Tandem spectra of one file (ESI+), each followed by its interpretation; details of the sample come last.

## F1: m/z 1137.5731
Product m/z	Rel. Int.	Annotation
141.019	70	C6H5O4+
145.050	150	C6H9O4+
163.059	135	C6H11O5+
207.177	65
233.191	102
321.081	96	C12H17O10+
409.346	108	C29H45O+
421.347	536	C30H45O+
422.348	133
423.358	103
439.357	1000	C30H47O2+
440.359	333
441.369	79
457.368	343	C30H49O3+
458.375	118	C30H50O3+•
583.400	81
601.406	119
602.411	56
-> C54H89O25+; most likely C54H88O25 as [M+H]+. No structure assigned. Class: Prenol lipids. tR 270 s.

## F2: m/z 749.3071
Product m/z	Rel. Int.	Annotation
145.050	67
254.055	51	C13H8N3O3+
263.060	165
335.082	116
344.087	1000
345.090	86
423.082	115
525.115	210	C23H18FN6O8+
571.258	249
571.760	162
572.263	53
580.264	478
580.766	298
581.267	113
687.165	136
-> Ion C36H42FN8O9+; neutral C36H41FN8O9, RDBE 20; structure open. tR 279 s.

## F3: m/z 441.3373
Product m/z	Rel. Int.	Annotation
119.085	244	C9H11+
121.100	152
133.101	272	C10H13+
145.102	126	C11H13+
147.118	267
149.132	151	C11H17+
161.134	126
163.148	248	C12H19+
175.148	242	C13H19+
177.165	166
187.148	231	C14H19+
189.164	1000	C14H21+
190.166	174
191.142	238	C13H19O+
201.164	442	C15H21+
203.179	304	C15H23+
229.193	154
395.331	336	C28H43O+ (loss of CH2O2)
-> Ion formula C29H45O3+; adduct and structure open. tR 286 s.

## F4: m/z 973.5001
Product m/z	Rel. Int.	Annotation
85.029	101	C4H5O2+
127.039	154	C6H7O3+
145.049	989	C6H9O4+
146.053	91
163.060	1000	C6H11O5+
164.064	69
221.154	65	C14H21O2+
289.091	61	C12H17O8+
325.114	617	C12H21O10+
326.115	66
395.333	160
423.327	388	C29H43O2+
424.328	124
441.337	736	C29H45O3+
442.341	239
451.322	74	C30H43O3+
469.333	455	C30H45O4+
470.336	146
-> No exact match. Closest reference: Saponarioside L, CC1(C)CCC2(C(=O)OC3OC(COC4OC(CO)C(O)C(O)C4O)C(O)C(OC4OC(CO)C(O)C(O)C4O)C3O)CCC3(C)C(=CCC4C5(C)CCC(OC6OCC(O)C(O)C6O)C(C)(C(=O)O)C5CCC43C)C2C1 ([M+H]+ 1105.5425), shifted by -132.0423 (-C5H8O4). So [M+H]+ of C48H76O20. Reads as a pentose removed. The scaffold is a hypothesis. tR 288 s.

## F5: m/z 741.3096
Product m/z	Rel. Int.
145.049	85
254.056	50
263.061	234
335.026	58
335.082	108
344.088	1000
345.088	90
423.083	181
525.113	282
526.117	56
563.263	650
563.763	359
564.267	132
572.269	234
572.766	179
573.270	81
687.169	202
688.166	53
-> Not annotated. tR 293 s.

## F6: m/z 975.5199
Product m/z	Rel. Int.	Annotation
141.018	263	C6H5O4+
145.049	258	C6H9O4+
159.030	141
163.059	203	C6H11O5+
207.176	115
217.196	88	C16H25+
219.173	92
233.190	138	C16H25O+
381.318	99
421.347	292	C30H45O+
422.352	123
427.360	95
439.359	1000	C30H47O2+
440.361	354
441.363	106
457.367	578	C30H49O3+
458.374	152	C30H50O3+•
615.392	139
-> C48H79O20+; most likely C48H78O20 as [M+H]+. No structure assigned. tR 296 s.

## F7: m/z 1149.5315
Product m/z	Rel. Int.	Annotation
141.018	277	C6H5O4+
145.049	120	C6H9O4+
159.029	270	C6H7O5+
163.060	115	C6H11O5+
177.040	220	C6H9O6+
203.181	92
207.175	78	C14H23O+
235.169	67	C15H23O2+
317.049	78	C12H13O10+
335.061	118	C12H15O11+
353.072	242	C12H17O12+
397.312	101
409.348	93	C29H45O+
425.341	138	C29H45O2+
437.343	549	C30H45O2+
438.346	185
455.352	1000	C30H47O3+
456.356	347
-> C54H85O26+; most likely C54H84O26 as [M+H]+. No structure assigned. tR 307 s.

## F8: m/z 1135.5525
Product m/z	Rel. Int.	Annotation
141.018	115	C6H5O4+
145.049	258	C6H9O4+
159.028	70	C6H7O5+
163.060	305	C6H11O5+
177.039	74	C6H9O6+
203.180	56	C15H23+
207.174	55	C14H23O+
321.082	175	C12H17O10+
325.113	126	C12H21O10+
339.093	96	C12H19O11+
397.310	92	C27H41O2+
409.346	80	C29H45O+
425.341	116	C29H45O2+
437.342	493	C30H45O2+
438.345	167
455.351	1000	C30H47O3+
456.355	338
457.359	66
-> C54H87O25+; most likely C54H86O25 as [M+H]+. No structure assigned. Class: Prenol lipids. tR 308 s.

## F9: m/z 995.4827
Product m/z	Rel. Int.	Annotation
203.179	45	C15H23+
361.074	135	C12H18NaO11+
423.362	126	C30H47O+
437.063	41
441.372	57
455.071	59
481.367	55
506.228	229
506.729	127
507.231	65
511.058	43
537.107	225
538.112	59
571.081	145
657.398	205
658.405	78
993.457	70
995.484	1000	precursor
-> C48H76NaO20+; most likely C48H76O20 as [M+Na]+. No structure assigned. tR 334 s.

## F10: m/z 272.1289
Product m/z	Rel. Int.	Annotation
115.053	253
135.045	665	C8H7O2+
136.047	65
137.084	40
143.049	292	C10H7O+
144.056	50
159.043	95	C10H7O2+
171.045	273
173.060	108	C11H9O2+ (*C=CC=Cc1ccc2c(c1)OCO2)
201.055	1000	C12H9O3+ (*C(=O)C=CC=Cc1ccc2c(c1)OCO2)
202.059	112
272.126	140	precursor
-> Putatively Piperyline (C16H17NO3, [M+H]+): O=C(C=CC=Cc1ccc2c(c1)OCO2)N1CCCC1. tR 336 s.

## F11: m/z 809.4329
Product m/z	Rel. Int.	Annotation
141.018	1000	C6H5O4+
142.024	90
159.029	510	C6H7O5+
175.148	96	C13H19+
177.039	117	C6H9O6+
187.148	98	C14H19+
189.162	120
201.166	78
203.178	109
217.193	71
219.176	85
383.330	67	C27H43O+
421.347	632	C30H45O+
422.354	125	C30H46O+•
423.356	95
439.358	767	C30H47O2+
440.362	259
457.369	96
-> C42H65O15+; most likely C42H64O15 as [M+H]+. No structure assigned. Class: Prenol lipids. tR 337 s.

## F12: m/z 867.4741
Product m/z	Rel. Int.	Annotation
141.018	187	C6H5O4+
159.029	76	C6H7O5+
177.166	70
201.164	73	C15H21+
203.182	172
215.177	75
217.196	120	C16H25+
229.195	68	C17H25+
317.214	93
365.321	79	C27H41+
405.354	254
406.355	78
423.363	1000	C30H47O+
424.365	376
481.367	126	C32H49O3+
493.368	174	C33H49O3+
511.382	195
581.387	69
-> Ion formula C45H71O16+; adduct and structure open. tR 358 s.

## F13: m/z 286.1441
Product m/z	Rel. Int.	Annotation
115.054	191	C9H7+
135.044	318	C8H7O2+
143.049	242	C10H7O+
159.044	59	C10H7O2+
171.044	207	C11H7O2+
173.060	84	C11H9O2+ (*C=CC=Cc1ccc2c(c1)OCO2)
201.055	1000	C12H9O3+ (*C(=O)C=CC=Cc1ccc2c(c1)OCO2)
202.058	109
286.144	147	precursor
-> [M+H]+, C17H19NO3, O=C(C=CC=Cc1ccc2c(c1)OCO2)N1CCCCC1, Piperine [level 2]. tR 363 s.

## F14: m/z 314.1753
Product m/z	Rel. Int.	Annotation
103.054	179	C8H7+
112.077	58
131.049	1000	C9H7O+
132.052	108
135.046	76
138.090	212
141.070	586	C11H9+
142.075	86
149.061	177	C9H9O2+
161.059	304	C10H9O2+
169.064	636	C12H9O+
170.070	130
197.060	273	C13H9O2+
198.063	75
199.076	179	C13H11O2+
227.070	428	C14H11O3+ (loss of C5H13N)
228.073	77
314.176	69	precursor
-> Ion formula C19H24NO3+; adduct and structure open. tR 391 s.

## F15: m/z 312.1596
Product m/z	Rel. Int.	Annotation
103.055	48	C8H7+
112.074	62
131.049	211	C9H7O+
138.091	52	C8H12NO+
141.070	743	C11H9+
142.073	84
149.059	45	C9H9O2+
161.059	62	C10H9O2+
169.065	1000	C12H9O+
170.068	99
197.060	269	C13H9O2+
199.075	230	C13H11O2+
200.079	53
227.070	523	C14H11O3+ (loss of C5H11N)
228.072	76
312.159	51	precursor
-> Ion formula C19H22NO3+; adduct and structure open. Class: Benzodioxoles. tR 393 s.

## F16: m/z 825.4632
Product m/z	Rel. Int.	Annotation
141.018	367	C6H5O4+
163.148	137	C12H19+
189.164	142	C14H21+
201.163	98	C15H21+
203.179	238	C15H23+
215.180	123	C16H23+
221.189	94	C15H25O+
249.185	212	C16H25O2+
263.202	149	C17H27O2+
275.200	115	C18H27O2+
409.348	231
411.326	189	C28H43O2+
439.357	121	C30H47O2+
451.358	578	C31H47O2+
452.359	163
469.369	1000	C31H49O3+
470.371	395
627.386	96
-> C43H69O15+; most likely C43H68O15 as [M+H]+. No structure assigned. tR 412 s.
Chance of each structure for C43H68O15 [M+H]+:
  COC(=O)C1(C)CCC2(C)CCC3(C)C(=CCC4C5(C)CCC(OC6OC(C(=O)O)C(O)C(O)C6OC6OC(CO)C(O)C(O)C6O)C(C)(CO)C5CCC43C)C2C1 (11%)
  none of these (89%)

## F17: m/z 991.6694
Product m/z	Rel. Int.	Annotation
104.107	133	C5H14NO+
184.074	137	C5H15NO4P+
478.324	45
496.341	1000
497.346	274
991.672	138	precursor
-> Ion formula C48H101N2O14P2+; adduct and structure open. tR 423 s.

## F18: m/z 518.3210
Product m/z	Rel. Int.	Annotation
104.107	130	C5H14NO+
124.999	41
184.074	1000
313.276	64
459.250	484	C21H41NaO7P+ (loss of C3H9N)
460.252	76
518.323	88	precursor
-> Ion formula C24H50NNaO7P+; adduct and structure open. tR 424 s.

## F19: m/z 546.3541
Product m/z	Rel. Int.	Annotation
104.107	347	C5H14NO+
146.982	274	C2H5NaO4P+
184.070	105
341.302	115
342.313	56
487.280	1000	C23H45NaO7P+ (loss of C3H9N)
488.284	260
546.353	257	precursor
-> [M+Na]+ of LPC 18:0, C26H54NO7P; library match, given at the level the spectrum supports. Branching and the place of the chain on the backbone are not determined. tR 460 s.

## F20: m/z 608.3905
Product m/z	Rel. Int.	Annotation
109.102	144	C8H13+
155.106	72	C9H15O2+
173.118	67	C9H17O3+
198.149	45	C11H20NO2+
239.238	56	C16H31O+
313.278	46
467.373	1000	C28H51O5+
468.378	310
469.379	42
-> Ion formula C30H59NO9P+; adduct and structure open. tR 480 s.

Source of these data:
Source given for the study: food metagenome
Acquired on: maXis
Preparation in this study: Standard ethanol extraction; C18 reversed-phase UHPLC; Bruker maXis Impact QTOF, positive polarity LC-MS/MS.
Extract: ethanol
Method: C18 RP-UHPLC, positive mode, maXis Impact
Title: GFOP - Food - Plate11 grain nut
Accession: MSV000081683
